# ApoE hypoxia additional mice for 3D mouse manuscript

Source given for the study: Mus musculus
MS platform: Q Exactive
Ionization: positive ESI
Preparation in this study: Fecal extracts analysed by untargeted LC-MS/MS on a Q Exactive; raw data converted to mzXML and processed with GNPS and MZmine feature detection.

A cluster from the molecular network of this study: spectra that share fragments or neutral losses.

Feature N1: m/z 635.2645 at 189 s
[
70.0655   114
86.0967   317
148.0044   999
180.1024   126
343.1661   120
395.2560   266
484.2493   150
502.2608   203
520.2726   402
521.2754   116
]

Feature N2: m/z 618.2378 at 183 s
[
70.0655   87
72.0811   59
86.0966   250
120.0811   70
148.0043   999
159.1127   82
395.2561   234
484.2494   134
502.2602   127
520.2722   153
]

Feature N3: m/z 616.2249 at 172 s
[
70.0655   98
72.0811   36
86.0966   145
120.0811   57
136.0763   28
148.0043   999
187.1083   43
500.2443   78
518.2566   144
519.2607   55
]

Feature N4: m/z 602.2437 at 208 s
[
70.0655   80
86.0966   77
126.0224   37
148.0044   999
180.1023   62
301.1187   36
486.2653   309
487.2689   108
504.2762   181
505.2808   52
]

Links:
N3 vs N4: delta m/z 13.9812, +O -H2
N2 vs N4: delta m/z 15.9941, +O
N1 vs N2: delta m/z 17.0267, +H3N

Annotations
N4: Assigned ions: 504.2762 C26H43NNaO5S+, 148.0044 C2H7NNaO3S+. Level 3: C26H45NO9S2 | [M+Na]+ | CC(CCC(=O)NCCS(=O)(=O)O)C1CCC2C3CCC4CC(OS(=O)(=O)O)CCC4(C)C3CC(O)C12C or isomer The isomer CC(CCC(=O)NCCS(=O)(=O)O)C1CCC2C3C(O)CC4CC(OS(=O)(=O)O)CCC4(C)C3CCC12C fits about as well.
N3: Ion C26H43NNaO10S2+, likely [M+Na]+ of C26H43NO10S2; structure open. Likely class: Steroids and steroid derivatives. (p = 0.94)
N2: N4 +O, so C26H45NO10S2 as [M+Na]+; structure inferred from the neighbour only. Reads as an extra oxygen (hydroxylated or oxidized form).
N1: Ion formula C26H48N2NaO10S2+; adduct and structure open. This ion alone may not settle the call.
